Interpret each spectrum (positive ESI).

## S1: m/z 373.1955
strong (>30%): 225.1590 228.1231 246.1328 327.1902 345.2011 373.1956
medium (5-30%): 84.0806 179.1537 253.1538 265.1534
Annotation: Ion formula C17H29N2O7+; adduct and structure open. Confidence 0.99. RT = 2.1 min.
Peak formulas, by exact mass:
  373.1956 C17H29N2O7+ precursor
  345.2011 C16H29N2O6+ (loss of CO)
  327.1902 C16H27N2O5+ (loss of CH2O2)
  265.1534 C14H21N2O3+ (loss of C3H8O4)
  253.1538 C13H21N2O3+ (loss of C4H8O4)
  246.1328 C11H20NO5+ (loss of C6H9NO2)
  228.1231 C11H18NO4+ (loss of C6H11NO3)
  225.1590 C12H21N2O2+ (loss of C5H8O5)
  179.1537 C11H19N2+ (loss of C6H10O7)
  84.0806 C5H10N+

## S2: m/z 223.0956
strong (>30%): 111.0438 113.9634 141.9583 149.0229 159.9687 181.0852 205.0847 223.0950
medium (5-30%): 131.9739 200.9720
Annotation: C12H15O4+; most likely C12H14O4 as [M+H]+. No structure assigned. Confidence 0.98. RT = 2.1 min.
Peak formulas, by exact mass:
  223.0950 C12H15O4+ precursor
  205.0847 C12H13O3+ (loss of H2O)
  181.0852 C10H13O3+ (loss of C2H2O)
  149.0229 C8H5O3+ (loss of C4H10O)
  111.0438 C6H7O2+ (loss of C6H8O2)

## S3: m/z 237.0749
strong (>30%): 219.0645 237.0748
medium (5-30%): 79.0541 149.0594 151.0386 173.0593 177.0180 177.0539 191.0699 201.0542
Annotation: Ion formula C12H13O5+; adduct and structure open. Confidence 1.00. RT = 2.2 min.
Peak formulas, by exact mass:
  237.0748 C12H13O5+ precursor
  219.0645 C12H11O4+ (loss of H2O)
  201.0542 C12H9O3+ (loss of 2 H2O)
  191.0699 C11H11O3+ (loss of CH2O2)
  177.0539 C10H9O3+ (loss of C2H4O2)
  177.0180 C9H5O4+ (loss of C3H8O)
  173.0593 C11H9O2+ (loss of CH2O2 + H2O)
  151.0386 C8H7O3+ (loss of C4H6O2)
  149.0594 C9H9O2+ (loss of C3H4O3)
  79.0541 C6H7+ (loss of C6H6O5)

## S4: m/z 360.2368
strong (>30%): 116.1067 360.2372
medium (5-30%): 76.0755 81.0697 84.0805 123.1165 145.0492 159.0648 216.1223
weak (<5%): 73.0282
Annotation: C18H34NO6+; most likely C18H33NO6 as [M+H]+. No structure assigned. Confidence 0.95. RT = 2.2 min.
Peak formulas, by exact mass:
  360.2372 C18H34NO6+ precursor
  216.1223 C10H18NO4+ (loss of C8H16O2)
  159.0648 C7H11O4+
  145.0492 C6H9O4+
  123.1165 C9H15+
  116.1067 C6H14NO+
  84.0805 C5H10N+
  81.0697 C6H9+
  76.0755 C3H10NO+
  73.0282 C3H5O2+

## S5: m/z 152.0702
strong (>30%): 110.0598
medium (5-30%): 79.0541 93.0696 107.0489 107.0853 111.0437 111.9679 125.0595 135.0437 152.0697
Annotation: Ion formula C8H10NO2+; adduct and structure open. Confidence 1.00. RT = 2.2 min.
Peak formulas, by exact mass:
  152.0697 C8H10NO2+ precursor
  135.0437 C8H7O2+ (loss of NH3)
  125.0595 C7H9O2+ (loss of HCN)
  111.0437 C6H7O2+ (loss of C2H3N)
  110.0598 C6H8NO+ (loss of C2H2O)
  107.0489 C7H7O+ (loss of CH3NO)
  93.0696 C7H9+ (loss of CHNO2)
  79.0541 C6H7+ (loss of C2H3NO2)

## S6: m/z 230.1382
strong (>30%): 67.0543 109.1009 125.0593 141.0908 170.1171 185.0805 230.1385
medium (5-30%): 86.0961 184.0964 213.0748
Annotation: C11H20NO4+; most likely C11H19NO4 as [M+H]+. No structure assigned. Confidence 0.83. RT = 2.2 min.
Peak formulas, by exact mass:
  230.1385 C11H20NO4+ precursor
  185.0805 C9H13O4+ (loss of C2H7N)
  184.0964 C9H14NO3+ (loss of C2H6O)
  170.1171 C9H16NO2+ (loss of C2H4O2)
  141.0908 C8H13O2+ (loss of C3H7NO2)
  125.0593 C7H9O2+ (loss of C4H11NO2)
  109.1009 C8H13+ (loss of C3H7NO4)
  86.0961 C5H12N+ (loss of C6H8O4)
  67.0543 C5H7+ (loss of C6H13NO4)

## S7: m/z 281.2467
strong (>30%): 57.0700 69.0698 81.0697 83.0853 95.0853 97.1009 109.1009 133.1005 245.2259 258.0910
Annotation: Ion formula C18H33O2+; adduct and structure open. Confidence 1.00. RT = 2.3 min.
Peak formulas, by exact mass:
  245.2259 C18H29+ (loss of 2 H2O)
  133.1005 C10H13+ (loss of C8H20O2)
  109.1009 C8H13+ (loss of C10H20O2)
  97.1009 C7H13+ (loss of C11H20O2)
  95.0853 C7H11+ (loss of C11H22O2)
  83.0853 C6H11+ (loss of C12H22O2)
  81.0697 C6H9+
  69.0698 C5H9+
  57.0700 C4H9+

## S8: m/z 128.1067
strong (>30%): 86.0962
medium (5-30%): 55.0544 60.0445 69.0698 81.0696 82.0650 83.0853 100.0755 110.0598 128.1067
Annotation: Ion formula C7H14NO+; adduct and structure open. Confidence 1.00. RT = 2.3 min.
Ranked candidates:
  3-Amino-5-methylhexanoic acid, CC(C)CC(N)CC(=O)O as [M+H-H2O]+ 0.24
  4-butylazetidin-2-one, CCCCC1CC(=O)N1 as [M+H]+ 0.05
  3-Amino-4-methylhexanoic acid, CCC(C)C(N)CC(=O)O as [M+H-H2O]+ 0.04
  4-(2-methylpropyl)azetidin-2-one, CC(C)CC1CC(=O)N1 as [M+H]+ 0.03
  not listed 0.64
Peak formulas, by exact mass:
  128.1067 C7H14NO+ precursor
  100.0755 C5H10NO+ (loss of C2H4)
  86.0962 C5H12N+ (loss of C2H2O)
  83.0853 C6H11+ (loss of CH3NO)
  82.0650 C5H8N+ (loss of C2H6O)
  81.0696 C6H9+ (loss of CH5NO)
  69.0698 C5H9+ (loss of C2H5NO)
  60.0445 C2H6NO+ (loss of C5H8)
  55.0544 C4H7+ (loss of C3H7NO)

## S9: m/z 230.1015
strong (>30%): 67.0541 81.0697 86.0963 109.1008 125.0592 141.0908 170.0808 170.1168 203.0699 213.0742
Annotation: Ion formula C10H16NO5+; adduct and structure open. Confidence 0.99. RT = 2.3 min.
Peak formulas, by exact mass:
  213.0742 C10H13O5+ (loss of NH3)
  170.0808 C8H12NO3+ (loss of C2H4O2)
  141.0908 C8H13O2+ (loss of C2H3NO3)
  125.0592 C7H9O2+ (loss of C3H7NO3)
  109.1008 C8H13+ (loss of C2H3NO5)
  86.0963 C5H12N+ (loss of C5H4O5)
  81.0697 C6H9+ (loss of C4H7NO5)
  67.0541 C5H7+ (loss of C5H9NO5)

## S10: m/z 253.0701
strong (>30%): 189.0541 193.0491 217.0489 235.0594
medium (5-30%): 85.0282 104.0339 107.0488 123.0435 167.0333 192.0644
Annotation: C12H13O6+; most likely C12H12O6 as [M+H]+. No structure assigned. Confidence 0.99. RT = 2.3 min.
Ranked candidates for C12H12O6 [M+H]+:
  CC1(O)CC(=O)c2c(CC(=O)O)cc(O)cc2O1 (in silico) 0.12
  not listed 0.88
Peak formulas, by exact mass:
  235.0594 C12H11O5+ (loss of H2O)
  217.0489 C12H9O4+ (loss of 2 H2O)
  193.0491 C10H9O4+ (loss of C2H4O2)
  189.0541 C11H9O3+ (loss of CH2O2 + H2O)
  167.0333 C8H7O4+ (loss of C4H6O2)
  123.0435 C7H7O2+ (loss of C5H6O4)
  107.0488 C7H7O+ (loss of C5H6O5)
  85.0282 C4H5O2+ (loss of C8H8O4)

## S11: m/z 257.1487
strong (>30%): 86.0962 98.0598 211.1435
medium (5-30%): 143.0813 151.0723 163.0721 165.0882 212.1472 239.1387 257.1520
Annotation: C12H21N2O4+; most likely C12H20N2O4 as [M+H]+. No structure assigned. Confidence 0.98. RT = 2.4 min.
Peak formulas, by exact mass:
  239.1387 C12H19N2O3+ (loss of H2O)
  211.1435 C11H19N2O2+ (loss of CH2O2)
  143.0813 C6H11N2O2+ (loss of C6H10O2)
  98.0598 C5H8NO+ (loss of C7H13NO3)
  86.0962 C5H12N+ (loss of C7H9NO4)

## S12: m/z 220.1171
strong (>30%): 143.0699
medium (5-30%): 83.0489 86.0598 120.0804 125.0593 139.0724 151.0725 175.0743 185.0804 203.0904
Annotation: C9H18NO5+; most likely C9H14O5 as [M+NH4]+. No structure assigned. Confidence 0.98. RT = 2.4 min.
Peak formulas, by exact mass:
  203.0904 C9H15O5+ (loss of NH3)
  185.0804 C9H13O4+ (loss of H2O + NH3)
  143.0699 C7H11O3+ (loss of C2H7NO2)
  125.0593 C7H9O2+ (loss of C2H9NO3)
  83.0489 C5H7O+ (loss of C4H11NO4)

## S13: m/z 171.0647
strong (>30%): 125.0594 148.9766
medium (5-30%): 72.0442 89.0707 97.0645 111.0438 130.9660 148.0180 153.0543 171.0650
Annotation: C8H11O4+; most likely C8H10O4 as [M+H]+. No structure assigned. Confidence 0.99. RT = 2.4 min.
Ranked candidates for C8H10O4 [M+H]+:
  Penicillic acid, C=C(C)C(=O)C(=CC(=O)O)OC 0.15
  5-hydroxy-4-methoxy-5-prop-1-en-2-ylfuran-2-one, C=C(C)C1(O)OC(=O)C=C1OC 0.06
  not listed 0.79
Peak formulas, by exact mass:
  171.0650 C8H11O4+ precursor
  153.0543 C8H9O3+ (loss of H2O)
  125.0594 C7H9O2+ (loss of CH2O2)
  111.0438 C6H7O2+ (loss of C2H4O2)
  97.0645 C6H9O+ (loss of C2H2O3)

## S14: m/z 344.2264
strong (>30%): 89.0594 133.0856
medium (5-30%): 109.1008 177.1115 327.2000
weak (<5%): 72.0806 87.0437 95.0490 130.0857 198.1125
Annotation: C14H30O8, seen as [M+NH4]+; assigned to heptaethylene glycol, OCCOCCOCCOCCOCCOCCOCCO. Likely class: Organooxygen compounds. Confidence 0.94. RT = 2.4 min.
Ranked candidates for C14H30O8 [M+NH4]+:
  heptaethylene glycol, OCCOCCOCCOCCOCCOCCOCCO 0.94
  not listed 0.06
Peak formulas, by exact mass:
  327.2000 C14H31O8+ (loss of NH3)
  177.1115 C8H17O4+ (*CCOCCOCCOCCO)
  133.0856 C6H13O3+ (*CCOCCOCCO)
  109.1008 C8H13+
  89.0594 C4H9O2+ (*CCOCCO)

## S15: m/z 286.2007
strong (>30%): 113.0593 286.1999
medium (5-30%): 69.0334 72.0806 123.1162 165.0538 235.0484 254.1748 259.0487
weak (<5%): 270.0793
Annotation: Ion formula C15H28NO4+; adduct and structure open. Confidence 0.98. RT = 2.4 min.
Peak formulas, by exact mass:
  286.1999 C15H28NO4+ precursor
  254.1748 C14H24NO3+ (loss of CH4O)
  123.1162 C9H15+ (loss of C6H13NO4)
  113.0593 C6H9O2+ (loss of C9H19NO2)
  72.0806 C4H10N+
  69.0334 C4H5O+

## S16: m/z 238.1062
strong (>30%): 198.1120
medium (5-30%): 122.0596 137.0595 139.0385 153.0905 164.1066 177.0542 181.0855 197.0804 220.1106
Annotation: Ion formula C12H16NO4+; adduct and structure open. Confidence 0.99. RT = 2.4 min.
Peak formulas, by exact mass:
  197.0804 C10H13O4+ (loss of C2H3N)
  181.0855 C10H13O3+ (loss of C2H3NO)
  177.0542 C10H9O3+ (loss of C2H7NO)
  164.1066 C10H14NO+ (loss of C2H2O3)
  153.0905 C9H13O2+ (loss of C3H3NO2)
  139.0385 C7H7O3+ (loss of C5H9NO)
  137.0595 C8H9O2+ (loss of C4H7NO2)
  122.0596 C7H8NO+ (loss of C5H8O3)

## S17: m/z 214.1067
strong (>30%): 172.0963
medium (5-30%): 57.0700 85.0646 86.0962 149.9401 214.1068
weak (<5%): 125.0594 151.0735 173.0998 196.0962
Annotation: Ion formula C10H16NO4+; adduct and structure open. Confidence 1.00. RT = 2.4 min.
Peak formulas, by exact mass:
  214.1068 C10H16NO4+ precursor
  172.0963 C8H14NO3+ (loss of C2H2O)
  125.0594 C7H9O2+ (loss of C3H7NO2)
  86.0962 C5H12N+ (loss of C5H4O4)
  85.0646 C5H9O+ (loss of C5H7NO3)
  57.0700 C4H9+ (loss of C6H7NO4)

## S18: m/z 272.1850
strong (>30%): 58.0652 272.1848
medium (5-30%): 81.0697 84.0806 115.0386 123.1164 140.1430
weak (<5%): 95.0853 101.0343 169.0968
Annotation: C14H26NO4+; most likely C14H25NO4 as [M+H]+. No structure assigned. Confidence 0.97. RT = 2.5 min.
Ranked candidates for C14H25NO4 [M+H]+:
  COC(=O)CCC(=O)OC1CC(C)(C)NC(C)(C)C1 0.25
  CC1(C)CC(OC(=O)CCCC(=O)O)CC(C)(C)N1 0.23
  CC(CC(=O)OC1CC(C)(C)NC(C)(C)C1)C(=O)O 0.04
  not listed 0.48
Peak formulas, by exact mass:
  272.1848 C14H26NO4+ precursor
  140.1430 C9H18N+ (loss of C5H8O4)
  123.1164 C9H15+ (loss of C5H11NO4)
  115.0386 C5H7O3+ (loss of C9H19NO)
  84.0806 C5H10N+ (loss of C9H16O4)
  81.0697 C6H9+ (loss of C8H17NO4)
  58.0652 C3H8N+

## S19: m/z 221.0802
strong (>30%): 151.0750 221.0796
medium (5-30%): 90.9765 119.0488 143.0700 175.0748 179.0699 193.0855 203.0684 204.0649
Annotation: Ion formula C12H13O4+; adduct and structure open. Confidence 0.99. RT = 2.5 min.
Peak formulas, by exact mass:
  221.0796 C12H13O4+ precursor
  193.0855 C11H13O3+ (loss of CO)
  179.0699 C10H11O3+ (loss of C2H2O)
  175.0748 C11H11O2+ (loss of CH2O2)
  151.0750 C9H11O2+ (loss of C3H2O2)
  119.0488 C8H7O+ (loss of C4H6O3)

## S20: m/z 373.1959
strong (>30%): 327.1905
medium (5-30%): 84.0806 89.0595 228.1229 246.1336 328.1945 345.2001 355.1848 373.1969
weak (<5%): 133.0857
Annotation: C17H29N2O7+; most likely C17H28N2O7 as [M+H]+. No structure assigned. Confidence 0.94. RT = 2.5 min.
Peak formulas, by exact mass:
  373.1969 C17H29N2O7+ precursor
  355.1848 C17H27N2O6+ (loss of H2O)
  345.2001 C16H29N2O6+ (loss of CO)
  327.1905 C16H27N2O5+ (loss of CH2O2)
  246.1336 C11H20NO5+ (loss of C6H9NO2)
  228.1229 C11H18NO4+ (loss of C6H11NO3)
  133.0857 C6H13O3+
  89.0595 C4H9O2+
  84.0806 C5H10N+

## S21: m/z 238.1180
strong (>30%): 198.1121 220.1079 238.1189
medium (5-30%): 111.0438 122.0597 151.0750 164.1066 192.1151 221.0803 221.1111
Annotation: Tentative composition C11H16N3O3+. Confidence 0.51. RT = 2.5 min.
Peak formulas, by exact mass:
  238.1189 C11H16N3O3+ precursor
  220.1079 C11H14N3O2+ (loss of H2O)
  198.1121 C10H16NO3+ (loss of CN2)
  164.1066 C10H14NO+ (loss of CH2N2O2)
  151.0750 C9H11O2+ (loss of C2H5N3O)
  122.0597 C7H8NO+ (loss of C4H8N2O2)
  111.0438 C6H7O2+ (loss of C5H9N3O)

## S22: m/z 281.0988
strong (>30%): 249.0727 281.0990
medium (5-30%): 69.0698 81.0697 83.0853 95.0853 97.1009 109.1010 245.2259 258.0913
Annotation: C12H18NaO6+; most likely C12H18O6 as [M+Na]+. No structure assigned. Confidence 0.93. RT = 2.5 min.
Peak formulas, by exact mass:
  281.0990 C12H18NaO6+ precursor
  249.0727 C11H14NaO5+ (loss of CH4O)
  109.1010 C8H13+ (loss of C4H5NaO6)
  97.1009 C7H13+ (loss of C5H5NaO6)
  95.0853 C7H11+ (loss of C5H7NaO6)
  83.0853 C6H11+ (loss of C6H7NaO6)
  81.0697 C6H9+
  69.0698 C5H9+

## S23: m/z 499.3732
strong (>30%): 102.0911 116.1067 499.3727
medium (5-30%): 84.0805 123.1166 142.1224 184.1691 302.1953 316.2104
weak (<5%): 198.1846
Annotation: C27H51N2O6+; most likely C27H50N2O6 as [M+H]+. No structure assigned. Confidence 0.97. RT = 2.5 min.
Peak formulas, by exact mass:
  499.3727 C27H51N2O6+ precursor
  316.2104 C16H30NO5+ (loss of C11H21NO)
  302.1953 C15H28NO5+ (loss of C12H23NO)
  198.1846 C12H24NO+
  184.1691 C11H22NO+
  142.1224 C8H16NO+
  123.1166 C9H15+
  116.1067 C6H14NO+
  102.0911 C5H12NO+
  84.0805 C5H10N+

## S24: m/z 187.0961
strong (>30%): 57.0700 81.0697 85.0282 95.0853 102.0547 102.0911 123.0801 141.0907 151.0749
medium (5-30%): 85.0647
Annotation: Ion formula C9H15O4+; adduct and structure open. Confidence 1.00. RT = 2.5 min.
Peak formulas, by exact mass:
  151.0749 C9H11O2+ (loss of 2 H2O)
  141.0907 C8H13O2+ (loss of CH2O2)
  123.0801 C8H11O+ (loss of CH2O2 + H2O)
  95.0853 C7H11+ (loss of C2H4O4)
  85.0647 C5H9O+ (loss of C4H6O3)
  85.0282 C4H5O2+ (loss of C5H10O2)
  81.0697 C6H9+ (loss of C3H6O4)
  57.0700 C4H9+ (loss of C5H6O4)

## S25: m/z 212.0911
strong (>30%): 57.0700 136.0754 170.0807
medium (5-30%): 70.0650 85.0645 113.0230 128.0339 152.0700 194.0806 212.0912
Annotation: Ion formula C10H14NO4+; adduct and structure open. Confidence 0.99. RT = 2.5 min.
Peak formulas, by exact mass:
  212.0912 C10H14NO4+ precursor
  194.0806 C10H12NO3+ (loss of H2O)
  170.0807 C8H12NO3+ (loss of C2H2O)
  152.0700 C8H10NO2+ (loss of C2H4O2)
  136.0754 C8H10NO+ (loss of C2H4O3)
  128.0339 C5H6NO3+ (loss of C5H8O)
  113.0230 C5H5O3+ (loss of C5H9NO)
  85.0645 C5H9O+ (loss of C5H5NO3)
  70.0650 C4H8N+ (loss of C6H6O4)
  57.0700 C4H9+ (loss of C6H5NO4)

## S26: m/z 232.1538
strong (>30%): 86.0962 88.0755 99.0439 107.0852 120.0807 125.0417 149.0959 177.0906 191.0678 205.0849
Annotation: Ion formula C11H22NO4+; adduct and structure open. Confidence 0.90. RT = 2.5 min.
Peak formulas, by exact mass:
  149.0959 C10H13O+ (loss of CH9NO3)
  107.0852 C8H11+ (loss of C3H11NO4)
  99.0439 C5H7O2+ (loss of C6H15NO2)

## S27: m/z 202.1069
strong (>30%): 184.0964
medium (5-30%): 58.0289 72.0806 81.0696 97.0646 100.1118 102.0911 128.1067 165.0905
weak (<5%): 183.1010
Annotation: Ion formula C9H16NO4+; adduct and structure open. Confidence 0.99. RT = 2.6 min.
Peak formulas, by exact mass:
  184.0964 C9H14NO3+ (loss of H2O)
  128.1067 C7H14NO+ (loss of C2H2O3)
  102.0911 C5H12NO+ (loss of C4H4O3)
  100.1118 C6H14N+ (loss of C3H2O4)
  97.0646 C6H9O+ (loss of C3H7NO3)
  81.0696 C6H9+ (loss of C3H7NO4)
  72.0806 C4H10N+ (loss of C5H6O4)
  58.0289 C2H4NO+ (loss of C7H12O3)

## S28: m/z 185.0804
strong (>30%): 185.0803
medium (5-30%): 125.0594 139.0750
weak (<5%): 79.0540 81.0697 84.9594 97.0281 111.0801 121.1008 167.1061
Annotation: Ion formula C9H13O4+; adduct and structure open. Confidence 0.99. RT = 2.6 min.
Peak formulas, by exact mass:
  185.0803 C9H13O4+ precursor
  139.0750 C8H11O2+ (loss of CH2O2)
  125.0594 C7H9O2+ (loss of C2H4O2)
  111.0801 C7H11O+ (loss of C2H2O3)
  97.0281 C5H5O2+ (loss of C4H8O2)
  81.0697 C6H9+ (loss of C3H4O4)
  79.0540 C6H7+ (loss of C3H6O4)

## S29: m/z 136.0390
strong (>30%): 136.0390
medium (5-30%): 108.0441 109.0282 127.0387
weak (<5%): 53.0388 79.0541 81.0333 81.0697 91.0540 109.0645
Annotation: Ion formula C7H6NO2+; adduct and structure open. Confidence 0.98. RT = 2.6 min.
Peak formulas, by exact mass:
  136.0390 C7H6NO2+ precursor
  109.0282 C6H5O2+ (loss of HCN)
  108.0441 C6H6NO+ (loss of CO)
  81.0333 C5H5O+ (loss of C2HNO)
  53.0388 C4H5+ (loss of C3HNO2)

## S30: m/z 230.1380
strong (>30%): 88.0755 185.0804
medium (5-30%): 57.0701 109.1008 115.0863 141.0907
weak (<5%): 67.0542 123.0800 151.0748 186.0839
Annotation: Ion formula C11H20NO4+; adduct and structure open. Confidence 1.00. RT = 2.6 min.
Peak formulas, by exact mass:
  185.0804 C9H13O4+ (loss of C2H7N)
  151.0748 C9H11O2+ (loss of C2H9NO2)
  141.0907 C8H13O2+ (loss of C3H7NO2)
  123.0800 C8H11O+ (loss of C3H9NO3)
  109.1008 C8H13+ (loss of C3H7NO4)
  57.0701 C4H9+ (loss of C7H11NO4)

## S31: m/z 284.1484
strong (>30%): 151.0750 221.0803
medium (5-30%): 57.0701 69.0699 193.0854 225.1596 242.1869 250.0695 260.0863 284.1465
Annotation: C14H22NO5+; most likely C14H18O5 as [M+NH4]+. No structure assigned. Confidence 0.96. RT = 2.6 min.
Peak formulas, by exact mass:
  284.1465 C14H22NO5+ precursor
  221.0803 C12H13O4+ (loss of C2H9NO)
  193.0854 C11H13O3+ (loss of C3H9NO2)
  151.0750 C9H11O2+ (loss of C5H11NO3)
  69.0699 C5H9+
  57.0701 C4H9+

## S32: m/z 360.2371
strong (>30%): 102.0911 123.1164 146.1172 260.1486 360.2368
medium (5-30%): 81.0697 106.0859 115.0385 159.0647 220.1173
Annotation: C18H34NO6+; most likely C18H33NO6 as [M+H]+. No structure assigned. Confidence 0.99. RT = 2.6 min.
Ranked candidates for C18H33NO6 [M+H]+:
  COC(=O)CCC(=O)OCCOCCN1C(C)(C)CC(O)CC1(C)C (in silico) 0.13
  COC(=O)CCC(=O)OC1CC(C)(C)N(OCC(C)(C)O)C(C)(C)C1 0.07
  not listed 0.80
Peak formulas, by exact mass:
  360.2368 C18H34NO6+ precursor
  260.1486 C12H22NO5+ (loss of C6H12O)
  220.1173 C9H18NO5+ (loss of C9H16O)
  159.0647 C7H11O4+
  146.1172 C7H16NO2+
  123.1164 C9H15+
  115.0385 C5H7O3+
  106.0859 C4H12NO2+
  102.0911 C5H12NO+
  81.0697 C6H9+

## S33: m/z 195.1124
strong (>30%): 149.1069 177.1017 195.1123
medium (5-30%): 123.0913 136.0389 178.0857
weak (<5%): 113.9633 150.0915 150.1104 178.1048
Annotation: Ion formula C10H15N2O2+; adduct and structure open. Confidence 0.99. RT = 2.6 min.
Ranked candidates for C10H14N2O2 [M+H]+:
  3-ethyl-4-(1H-imidazol-5-ylmethyl)oxolan-2-one, CCC1C(=O)OCC1Cc1cnc[nH]1 0.11
  Laccarin, CC(O)=C1C(O)=NC2C1=NCCC2C 0.07
  3-(4,5,6,7-tetrahydro-1H-benzimidazol-2-yl)propanoic acid, O=C(O)CCc1nc2c([nH]1)CCCC2 0.04
  not listed 0.78
Peak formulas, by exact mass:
  195.1123 C10H15N2O2+ precursor
  178.0857 C10H12NO2+ (loss of NH3)
  177.1017 C10H13N2O+ (loss of H2O)
  149.1069 C9H13N2+ (loss of CH2O2)
  136.0389 C7H6NO2+ (loss of C3H9N)
  123.0913 C7H11N2+ (loss of C3H4O2)

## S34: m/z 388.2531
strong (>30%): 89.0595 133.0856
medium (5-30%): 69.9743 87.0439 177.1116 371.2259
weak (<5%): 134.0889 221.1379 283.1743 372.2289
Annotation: C16H34O9, seen as [M+NH4]+; assigned to Octaethylene glycol, OCCOCCOCCOCCOCCOCCOCCOCCO. Confidence 0.90. RT = 2.7 min.
Ranked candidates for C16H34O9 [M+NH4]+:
  Octaethylene glycol, OCCOCCOCCOCCOCCOCCOCCOCCO 0.90
  not listed 0.10
Peak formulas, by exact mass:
  371.2259 C16H35O9+ (loss of NH3)
  177.1116 C8H17O4+ (*CCOCCOCCOCCO)
  133.0856 C6H13O3+ (*CCOCCOCCO)
  89.0595 C4H9O2+ (*CCOCCO)
  87.0439 C4H7O2+

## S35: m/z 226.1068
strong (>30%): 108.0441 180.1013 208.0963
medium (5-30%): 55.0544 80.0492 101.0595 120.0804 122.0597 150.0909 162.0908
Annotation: C11H16NO4+; most likely C11H15NO4 as [M+H]+. No structure assigned. Confidence 1.00. RT = 2.7 min.
Ranked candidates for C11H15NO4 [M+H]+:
  5-[2-formyl-5-(hydroxymethyl)pyrrol-1-yl]pentanoic acid, O=Cc1ccc(CO)n1CCCCC(=O)O (in silico) 0.11
  not listed 0.89
Peak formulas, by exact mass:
  208.0963 C11H14NO3+ (loss of H2O)
  180.1013 C10H14NO2+ (loss of CH2O2)
  162.0908 C10H12NO+ (loss of CH2O2 + H2O)
  150.0909 C9H12NO+ (loss of C2H4O3)
  122.0597 C7H8NO+ (loss of C4H8O3)
  120.0804 C8H10N+ (loss of C3H6O4)
  108.0441 C6H6NO+ (loss of C5H10O3)
  101.0595 C5H9O2+ (loss of C6H7NO2)
  80.0492 C5H6N+ (loss of C6H10O4)
  55.0544 C4H7+ (loss of C7H9NO4)

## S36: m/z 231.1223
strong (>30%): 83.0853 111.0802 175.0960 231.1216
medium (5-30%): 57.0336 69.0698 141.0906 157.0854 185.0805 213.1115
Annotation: Ion formula C11H19O5+; adduct and structure open. Confidence 0.99. RT = 2.7 min.
Ranked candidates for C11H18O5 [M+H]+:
  8-(oxiran-2-ylmethoxy)-8-oxooctanoic acid, O=C(O)CCCCCCC(=O)OCC1CO1 0.24
  O=C1CCCCCCC(=O)OC(CO)CO1 (in silico) 0.03
  not listed 0.73
Peak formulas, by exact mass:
  231.1216 C11H19O5+ precursor
  213.1115 C11H17O4+ (loss of H2O)
  185.0805 C9H13O4+ (loss of C2H6O)
  175.0960 C8H15O4+ (loss of C3H4O)
  157.0854 C8H13O3+ (loss of C3H6O2)
  141.0906 C8H13O2+ (loss of C3H6O3)
  111.0802 C7H11O+ (loss of C4H8O4)
  83.0853 C6H11+ (loss of C5H8O5)
  69.0698 C5H9+ (loss of C6H10O5)
  57.0336 C3H5O+ (loss of C8H14O4)

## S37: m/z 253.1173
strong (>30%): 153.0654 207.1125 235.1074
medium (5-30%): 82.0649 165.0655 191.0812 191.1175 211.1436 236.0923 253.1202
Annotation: Ion formula C12H17N2O4+; adduct and structure open. Confidence 0.99. RT = 2.8 min.
Peak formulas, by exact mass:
  253.1202 C12H17N2O4+ precursor
  235.1074 C12H15N2O3+ (loss of H2O)
  207.1125 C11H15N2O2+ (loss of CH2O2)
  191.1175 C11H15N2O+ (loss of CH2O3)
  191.0812 C10H11N2O2+ (loss of C2H6O2)
  165.0655 C8H9N2O2+ (loss of C4H8O2)
  153.0654 C7H9N2O2+ (loss of C5H8O2)
  82.0649 C5H8N+ (loss of C7H9NO4)

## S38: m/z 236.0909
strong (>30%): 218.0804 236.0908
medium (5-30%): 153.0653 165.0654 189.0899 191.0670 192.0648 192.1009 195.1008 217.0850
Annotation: Ion formula C12H14NO4+; adduct and structure open. Confidence 0.98. RT = 2.8 min.
Peak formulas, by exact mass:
  236.0908 C12H14NO4+ precursor
  218.0804 C12H12NO3+ (loss of H2O)
  192.1009 C11H14NO2+ (loss of CO2)
  192.0648 C10H10NO3+ (loss of C2H4O)

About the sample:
Organism or sample type: Alternaria
Instrument: Q Exactive
Study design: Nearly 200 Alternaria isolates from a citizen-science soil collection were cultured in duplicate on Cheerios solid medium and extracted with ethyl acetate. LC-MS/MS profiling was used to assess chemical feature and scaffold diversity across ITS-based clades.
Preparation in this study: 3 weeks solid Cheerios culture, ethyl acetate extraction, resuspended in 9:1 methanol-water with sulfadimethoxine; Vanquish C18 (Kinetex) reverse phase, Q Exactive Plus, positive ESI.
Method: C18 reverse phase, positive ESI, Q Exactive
Time: 3 weeks
Material: fungal culture extract
Extract: ethyl acetate
Study: Chemical and Genetic Fungal Diversity
Tags: LCMS, ALTERNARIA
